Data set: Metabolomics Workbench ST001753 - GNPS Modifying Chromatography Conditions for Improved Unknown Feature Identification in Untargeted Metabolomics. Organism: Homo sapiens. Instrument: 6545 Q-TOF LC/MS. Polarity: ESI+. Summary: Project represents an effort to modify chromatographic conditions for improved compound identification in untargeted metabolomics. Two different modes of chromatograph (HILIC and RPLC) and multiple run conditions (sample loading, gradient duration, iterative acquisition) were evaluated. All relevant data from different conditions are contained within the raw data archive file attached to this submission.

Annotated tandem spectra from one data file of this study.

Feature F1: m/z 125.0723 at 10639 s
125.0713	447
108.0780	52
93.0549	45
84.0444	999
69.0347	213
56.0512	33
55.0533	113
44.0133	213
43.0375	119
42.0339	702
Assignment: The ion is C6H9N2O+. (p = 0.91).
Fragment ions: 42.0339 = C2H4N+; 44.0133 = CH2NO+; 55.0533 = C4H7+; 84.0444 = C4H6NO+; 125.0713 = precursor

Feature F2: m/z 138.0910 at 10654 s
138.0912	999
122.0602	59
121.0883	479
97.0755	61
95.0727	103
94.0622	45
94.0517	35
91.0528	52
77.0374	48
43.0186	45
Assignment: The ion is C8H12NO+. (p = 0.99).
Fragment ions: 43.0186 = C2H3O+; 121.0883 = C8H11N+•; 122.0602 = C7H8NO+; 138.0912 = precursor
Chance of each structure: 2,4,6-Trimethylpyridine 1-oxide, Cc1cc(C)[n+]([O-])c(C)c1 as [M+H]+ (0.17); 1-hydroxy-3,4,5-trimethylpyridin-1-ium, Cc1c[n+](O)cc(C)c1C as [M]+ (0.09); 1-hydroxy-2,3,4-trimethylpyridin-1-ium, Cc1cc[n+](O)c(C)c1C as [M]+ (0.09); 1-hydroxy-2,3,6-trimethylpyridin-1-ium, Cc1ccc(C)[n+](O)c1C as [M]+ (0.08); 2,4,5-trimethyl-1-oxidopyridin-1-ium, Cc1cc(C)[n+]([O-])cc1C as [M+H]+ (0.04); none of these (0.53)

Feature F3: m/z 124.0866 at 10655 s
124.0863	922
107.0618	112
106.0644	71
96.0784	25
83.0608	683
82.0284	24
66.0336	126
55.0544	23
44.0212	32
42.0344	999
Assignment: The ion is C6H10N3+. (p = 1.00).
Fragment ions: 42.0344 = C2H4N+; 66.0336 = C4H4N+; 83.0608 = C4H7N2+; 124.0863 = precursor

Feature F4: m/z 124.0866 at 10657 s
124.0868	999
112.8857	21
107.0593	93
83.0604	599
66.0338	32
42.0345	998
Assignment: The ion is C6H10N3+. (p = 0.98).
Fragment ions: 42.0345 = C2H4N+; 83.0604 = C4H7N2+; 107.0593 = C6H7N2+; 124.0868 = precursor

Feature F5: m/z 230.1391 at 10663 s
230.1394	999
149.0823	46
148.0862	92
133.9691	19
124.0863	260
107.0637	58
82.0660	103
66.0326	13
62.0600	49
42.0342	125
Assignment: The ion is C12H16N5+. Class: Diazines. (p = 0.94).
Fragment ions: 42.0342 = C2H4N+; 82.0660 = C5H8N+; 124.0863 = C6H10N3+; 148.0862 = C8H10N3+; 149.0823 = C7H9N4+; 230.1394 = precursor

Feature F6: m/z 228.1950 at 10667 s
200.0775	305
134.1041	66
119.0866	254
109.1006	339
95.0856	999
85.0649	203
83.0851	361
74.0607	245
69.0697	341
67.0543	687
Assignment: The ion is C13H26NO2+. (p = 0.98).
Fragment ions: 67.0543 = C5H7+; 69.0697 = C5H9+; 74.0607 = C3H8NO+; 83.0851 = C6H11+; 85.0649 = C5H9O+; 95.0856 = C7H11+; 109.1006 = C8H13+

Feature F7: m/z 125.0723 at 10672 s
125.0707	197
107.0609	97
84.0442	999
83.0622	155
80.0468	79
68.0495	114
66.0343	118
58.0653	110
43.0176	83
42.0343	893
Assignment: The ion is C6H9N2O+. (p = 0.91).
Fragment ions: 42.0343 = C2H4N+; 43.0176 = C2H3O+; 58.0653 = C3H8N+; 66.0343 = C4H4N+; 68.0495 = C4H6N+; 84.0442 = C4H6NO+; 107.0609 = C6H7N2+; 125.0707 = precursor

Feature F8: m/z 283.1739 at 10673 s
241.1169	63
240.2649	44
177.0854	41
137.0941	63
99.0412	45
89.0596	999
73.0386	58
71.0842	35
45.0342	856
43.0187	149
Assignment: Best structure, with high confidence: Hexaethylene glycol, OCCOCCOCCOCCOCCOCCO (C12H26O7, [M+H]+). Class: Organooxygen compounds. (p = 0.93).
Fragment ions: 43.0187 = C2H3O+; 45.0342 = C2H5O+; 89.0596 = C4H9O2+
Chance of each structure for C12H26O7 [M+H]+: Hexaethylene glycol, OCCOCCOCCOCCOCCOCCO (0.93); none of these (0.07)

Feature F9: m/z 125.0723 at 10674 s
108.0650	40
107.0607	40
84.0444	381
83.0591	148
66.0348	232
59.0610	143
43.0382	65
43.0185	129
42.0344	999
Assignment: The ion is C6H9N2O+. (p = 0.91).
Fragment ions: 42.0344 = C2H4N+; 43.0185 = C2H3O+; 59.0610 = C2H7N2+; 66.0348 = C4H4N+; 84.0444 = C4H6NO+; 107.0607 = C6H7N2+

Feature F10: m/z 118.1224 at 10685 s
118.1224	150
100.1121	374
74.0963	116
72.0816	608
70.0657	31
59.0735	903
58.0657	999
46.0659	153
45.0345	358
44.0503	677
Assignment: [M+H]+ of C6H15NO. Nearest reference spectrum N,N-Diethylethanolamine, CCN(CC)CCO; the fit is partial, so an isomer is as likely. Class: Organic nitrogen compounds / Organonitrogen compounds.
Fragment ions: 44.0503 = C2H6N+; 46.0659 = C2H8N+; 58.0657 = C3H8N+; 70.0657 = C4H8N+; 72.0816 = C4H10N+; 74.0963 = C4H12N+; 100.1121 = C6H14N+; 118.1224 = precursor

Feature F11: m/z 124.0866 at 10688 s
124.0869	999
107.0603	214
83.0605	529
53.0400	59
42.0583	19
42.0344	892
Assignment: The ion is C6H10N3+. (p = 1.00).
Fragment ions: 42.0344 = C2H4N+; 83.0605 = C4H7N2+; 107.0603 = C6H7N2+; 124.0869 = precursor

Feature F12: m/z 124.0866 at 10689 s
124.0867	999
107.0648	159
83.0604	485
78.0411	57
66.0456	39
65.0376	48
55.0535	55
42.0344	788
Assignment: The ion is C6H10N3+. (p = 1.00).
Fragment ions: 42.0344 = C2H4N+; 55.0535 = C4H7+; 65.0376 = C5H5+; 83.0604 = C4H7N2+; 124.0867 = precursor

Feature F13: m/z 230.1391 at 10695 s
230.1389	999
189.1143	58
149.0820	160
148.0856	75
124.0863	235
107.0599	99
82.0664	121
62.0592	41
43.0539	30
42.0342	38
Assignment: The ion is C12H16N5+. Class: Diazines. (p = 0.94).
Fragment ions: 42.0342 = C2H4N+; 43.0539 = C3H7+; 107.0599 = C6H7N2+; 124.0863 = C6H10N3+; 149.0820 = C7H9N4+; 189.1143 = C10H13N4+; 230.1389 = precursor

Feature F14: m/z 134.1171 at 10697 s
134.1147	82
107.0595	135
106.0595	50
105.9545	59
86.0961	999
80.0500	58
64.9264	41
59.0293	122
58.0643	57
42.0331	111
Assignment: Likely formula C6H15NO2 ([M+H]+, ion C6H16NO2+). (p = 0.91).
Fragment ions: 42.0331 = C2H4N+; 58.0643 = C3H8N+; 86.0961 = C5H12N+

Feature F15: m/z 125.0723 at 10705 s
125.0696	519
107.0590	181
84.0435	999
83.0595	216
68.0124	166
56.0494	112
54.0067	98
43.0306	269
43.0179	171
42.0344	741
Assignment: The ion is C6H9N2O+. (p = 0.92).
Fragment ions: 42.0344 = C2H4N+; 43.0179 = C2H3O+; 56.0494 = C3H6N+; 68.0124 = C3H2NO+; 83.0595 = C4H7N2+; 84.0435 = C4H6NO+; 125.0696 = precursor

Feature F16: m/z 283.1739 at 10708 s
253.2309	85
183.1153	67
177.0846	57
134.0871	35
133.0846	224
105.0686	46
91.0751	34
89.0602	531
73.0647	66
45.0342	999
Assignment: Best structure, with high confidence: Hexaethylene glycol, OCCOCCOCCOCCOCCOCCO (C12H26O7, [M+H]+). Class: Organooxygen compounds. (p = 0.94).
Fragment ions: 45.0342 = C2H5O+; 73.0647 = C4H9O+; 89.0602 = C4H9O2+
Chance of each structure for C12H26O7 [M+H]+: Hexaethylene glycol, OCCOCCOCCOCCOCCOCCO (0.94); none of these (0.06)

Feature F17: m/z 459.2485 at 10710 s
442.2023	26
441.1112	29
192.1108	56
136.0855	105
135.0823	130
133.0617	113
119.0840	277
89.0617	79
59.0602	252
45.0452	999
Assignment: Unassigned.

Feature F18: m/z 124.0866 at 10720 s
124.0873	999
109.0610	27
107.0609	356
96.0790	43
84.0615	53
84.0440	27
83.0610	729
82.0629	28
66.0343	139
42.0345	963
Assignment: The ion is C6H10N3+. (p = 1.00).
Fragment ions: 42.0345 = C2H4N+; 66.0343 = C4H4N+; 83.0610 = C4H7N2+; 107.0609 = C6H7N2+; 124.0873 = precursor

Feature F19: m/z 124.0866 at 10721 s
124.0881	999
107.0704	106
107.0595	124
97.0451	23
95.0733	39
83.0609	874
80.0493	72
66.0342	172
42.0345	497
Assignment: The ion is C6H10N3+. (p = 1.00).
Fragment ions: 42.0345 = C2H4N+; 66.0342 = C4H4N+; 80.0493 = C5H6N+; 83.0609 = C4H7N2+; 107.0595 = C6H7N2+; 124.0881 = precursor

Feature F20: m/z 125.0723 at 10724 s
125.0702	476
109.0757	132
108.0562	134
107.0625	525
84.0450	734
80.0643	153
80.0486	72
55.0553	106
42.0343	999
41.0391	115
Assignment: The ion is C6H9N2O+. (p = 0.91).
Fragment ions: 41.0391 = C3H5+; 42.0343 = C2H4N+; 80.0486 = C5H6N+; 84.0450 = C4H6NO+; 125.0702 = precursor

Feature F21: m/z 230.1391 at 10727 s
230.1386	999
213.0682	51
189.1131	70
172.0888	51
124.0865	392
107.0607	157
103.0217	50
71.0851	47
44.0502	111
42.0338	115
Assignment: The ion is C12H16N5+. Class: Diazines. (p = 0.94).
Fragment ions: 42.0338 = C2H4N+; 44.0502 = C2H6N+; 71.0851 = C5H11+; 107.0607 = C6H7N2+; 124.0865 = C6H10N3+; 189.1131 = C10H13N4+; 230.1386 = precursor

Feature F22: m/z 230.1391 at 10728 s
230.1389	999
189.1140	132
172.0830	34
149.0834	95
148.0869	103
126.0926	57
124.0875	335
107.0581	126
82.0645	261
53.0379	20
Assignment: The ion is C12H16N5+. Class: Diazines. (p = 0.94).
Fragment ions: 53.0379 = C4H5+; 82.0645 = C5H8N+; 124.0875 = C6H10N3+; 148.0869 = C8H10N3+; 189.1140 = C10H13N4+; 230.1389 = precursor

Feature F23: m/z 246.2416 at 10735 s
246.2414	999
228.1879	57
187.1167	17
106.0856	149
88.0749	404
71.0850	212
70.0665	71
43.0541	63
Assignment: The ion is C14H32NO2+. (p = 1.00).
Fragment ions: 43.0541 = C3H7+; 71.0850 = C5H11+; 88.0749 = C4H10NO+; 106.0856 = C4H12NO2+; 246.2414 = precursor
Chance of each structure: Myristic acid, CCCCCCCCCCCCCC(=O)O as [M+NH4]+ (0.30); 2-[decyl(2-hydroxyethyl)amino]ethanol, CCCCCCCCCCN(CCO)CCO as [M+H]+ (0.04); none of these (0.66)

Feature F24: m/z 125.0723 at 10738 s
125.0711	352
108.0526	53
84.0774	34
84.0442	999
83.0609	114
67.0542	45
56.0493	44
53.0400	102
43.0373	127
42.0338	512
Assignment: The ion is C6H9N2O+. (p = 0.91).
Fragment ions: 42.0338 = C2H4N+; 56.0493 = C3H6N+; 67.0542 = C5H7+; 83.0609 = C4H7N2+; 84.0442 = C4H6NO+; 125.0711 = precursor

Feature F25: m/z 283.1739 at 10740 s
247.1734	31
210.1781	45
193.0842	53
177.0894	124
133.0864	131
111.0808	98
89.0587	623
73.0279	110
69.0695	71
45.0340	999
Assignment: Best structure, with high confidence: Hexaethylene glycol, OCCOCCOCCOCCOCCOCCO (C12H26O7, [M+H]+). Class: Organooxygen compounds. (p = 0.95).
Fragment ions: 45.0340 = C2H5O+; 69.0695 = C5H9+; 73.0279 = C3H5O2+; 89.0587 = C4H9O2+; 111.0808 = C7H11O+; 133.0864 = C6H13O3+
Chance of each structure for C12H26O7 [M+H]+: Hexaethylene glycol, OCCOCCOCCOCCOCCOCCO (0.95); none of these (0.05)

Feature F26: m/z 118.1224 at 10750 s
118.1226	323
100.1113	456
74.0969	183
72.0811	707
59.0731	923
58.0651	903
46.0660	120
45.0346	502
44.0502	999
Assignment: [M+H]+ of N,N-Diethylethanolamine (C6H15NO); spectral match. CCN(CC)CCO. Compound class: Organic nitrogen compounds > Organonitrogen compounds.
Fragment ions: 44.0502 = C2H6N+; 46.0660 = C2H8N+; 58.0651 = C3H8N+; 72.0811 = C4H10N+; 74.0969 = C4H12N+; 100.1113 = C6H14N+; 118.1226 = precursor

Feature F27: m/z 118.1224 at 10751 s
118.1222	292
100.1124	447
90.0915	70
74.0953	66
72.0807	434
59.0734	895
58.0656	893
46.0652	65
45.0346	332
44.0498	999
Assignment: [M+H]+ of C6H15NO. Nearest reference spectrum N,N-Diethylethanolamine, CCN(CC)CCO; the fit is partial, so an isomer is as likely. (Organic nitrogen compounds > Organonitrogen compounds).
Fragment ions: 44.0498 = C2H6N+; 46.0652 = C2H8N+; 58.0656 = C3H8N+; 72.0807 = C4H10N+; 100.1124 = C6H14N+; 118.1222 = precursor

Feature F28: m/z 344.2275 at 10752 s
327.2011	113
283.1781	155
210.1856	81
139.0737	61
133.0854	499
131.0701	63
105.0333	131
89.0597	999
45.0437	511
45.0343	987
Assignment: Best structure, with high confidence: heptaethylene glycol, OCCOCCOCCOCCOCCOCCOCCO (C14H30O8, [M+NH4]+). Class: Organooxygen compounds. (p = 0.95).
Fragment ions: 45.0343 = C2H5O+; 89.0597 = C4H9O2+; 105.0333 = C7H5O+; 131.0701 = C6H11O3+; 133.0854 = C6H13O3+; 210.1856 = C13H24NO+; 327.2011 = C14H31O8+
Chance of each structure for C14H30O8 [M+NH4]+: heptaethylene glycol, OCCOCCOCCOCCOCCOCCOCCO (0.95); none of these (0.05)

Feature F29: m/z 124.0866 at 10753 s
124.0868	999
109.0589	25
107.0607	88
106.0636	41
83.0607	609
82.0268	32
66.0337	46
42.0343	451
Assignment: The ion is C6H10N3+. (p = 1.00).
Fragment ions: 42.0343 = C2H4N+; 66.0337 = C4H4N+; 83.0607 = C4H7N2+; 107.0607 = C6H7N2+; 124.0868 = precursor

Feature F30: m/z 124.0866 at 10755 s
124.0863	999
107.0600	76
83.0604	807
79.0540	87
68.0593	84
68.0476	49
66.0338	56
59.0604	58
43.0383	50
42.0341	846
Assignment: The ion is C6H10N3+. (p = 1.00).
Fragment ions: 42.0341 = C2H4N+; 59.0604 = C2H7N2+; 66.0338 = C4H4N+; 83.0604 = C4H7N2+; 107.0600 = C6H7N2+; 124.0863 = precursor

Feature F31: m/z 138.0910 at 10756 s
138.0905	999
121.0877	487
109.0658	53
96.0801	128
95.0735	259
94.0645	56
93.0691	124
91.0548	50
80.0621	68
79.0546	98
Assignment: Likely formula C8H11NO ([M+H]+, ion C8H12NO+). (p = 0.72).
Fragment ions: 79.0546 = C6H7+; 91.0548 = C7H7+; 93.0691 = C7H9+; 94.0645 = C6H8N+; 96.0801 = C6H10N+; 121.0877 = C8H11N+•; 138.0905 = precursor
Chance of each structure: 2,4,6-Trimethylpyridine 1-oxide, Cc1cc(C)[n+]([O-])c(C)c1 as [M+H]+ (0.25); 1-hydroxy-2,4,5-trimethylpyridin-1-ium, Cc1cc(C)[n+](O)cc1C as [M]+ (0.13); 1-hydroxy-2,3,6-trimethylpyridin-1-ium, Cc1ccc(C)[n+](O)c1C as [M]+ (0.09); 1-hydroxy-2,3,4-trimethylpyridin-1-ium, Cc1cc[n+](O)c(C)c1C as [M]+ (0.07); 2,3,5-trimethyl-1-oxidopyridin-1-ium, Cc1cc(C)c(C)[n+]([O-])c1 as [M+H]+ (0.04); none of these (0.42)

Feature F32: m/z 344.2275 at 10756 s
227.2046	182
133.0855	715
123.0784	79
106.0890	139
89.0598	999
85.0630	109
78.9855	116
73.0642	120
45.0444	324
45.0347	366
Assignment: Not annotated.

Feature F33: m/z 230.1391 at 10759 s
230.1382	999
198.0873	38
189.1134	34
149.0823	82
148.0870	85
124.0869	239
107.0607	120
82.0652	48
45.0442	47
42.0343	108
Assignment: The ion is C12H16N5+. Class: Diazines. (p = 0.94).
Fragment ions: 42.0343 = C2H4N+; 82.0652 = C5H8N+; 107.0607 = C6H7N2+; 124.0869 = C6H10N3+; 148.0870 = C8H10N3+; 149.0823 = C7H9N4+; 189.1134 = C10H13N4+; 230.1382 = precursor

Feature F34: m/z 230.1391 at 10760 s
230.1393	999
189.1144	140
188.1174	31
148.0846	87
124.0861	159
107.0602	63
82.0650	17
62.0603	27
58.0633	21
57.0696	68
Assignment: The ion is C12H16N5+. Class: Diazines. (p = 0.94).
Fragment ions: 57.0696 = C4H9+; 82.0650 = C5H8N+; 107.0602 = C6H7N2+; 124.0861 = C6H10N3+; 188.1174 = C11H14N3+; 189.1144 = C10H13N4+; 230.1393 = precursor

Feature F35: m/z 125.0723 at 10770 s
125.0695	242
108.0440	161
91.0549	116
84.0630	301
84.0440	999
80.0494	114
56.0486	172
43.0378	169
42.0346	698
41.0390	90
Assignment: The ion is C6H9N2O+. (p = 0.91).
Fragment ions: 41.0390 = C3H5+; 42.0346 = C2H4N+; 56.0486 = C3H6N+; 80.0494 = C5H6N+; 84.0440 = C4H6NO+; 108.0440 = C6H6NO+; 125.0695 = precursor

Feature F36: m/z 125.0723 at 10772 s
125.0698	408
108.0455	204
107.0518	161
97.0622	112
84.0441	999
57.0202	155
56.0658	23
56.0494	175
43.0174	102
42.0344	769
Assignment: The ion is C6H9N2O+. (p = 0.91).
Fragment ions: 42.0344 = C2H4N+; 43.0174 = C2H3O+; 56.0494 = C3H6N+; 84.0441 = C4H6NO+; 125.0698 = precursor

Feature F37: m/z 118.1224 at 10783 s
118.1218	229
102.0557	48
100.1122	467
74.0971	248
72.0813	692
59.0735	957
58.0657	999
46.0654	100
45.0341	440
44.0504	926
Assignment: Tentative: N,N-Diethylethanolamine (C6H15NO, [M+H]+), C(CO)N(CC)CC, or a close isomer. Class: Organic nitrogen compounds > Organonitrogen compounds.
Fragment ions: 44.0504 = C2H6N+; 45.0341 = C2H5O+; 46.0654 = C2H8N+; 58.0657 = C3H8N+; 72.0813 = C4H10N+; 74.0971 = C4H12N+; 100.1122 = C6H14N+; 118.1218 = precursor

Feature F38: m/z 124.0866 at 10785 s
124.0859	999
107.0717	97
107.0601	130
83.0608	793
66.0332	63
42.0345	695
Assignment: The ion is C6H10N3+. (p = 1.00).
Fragment ions: 42.0345 = C2H4N+; 66.0332 = C4H4N+; 83.0608 = C4H7N2+; 107.0601 = C6H7N2+; 124.0859 = precursor
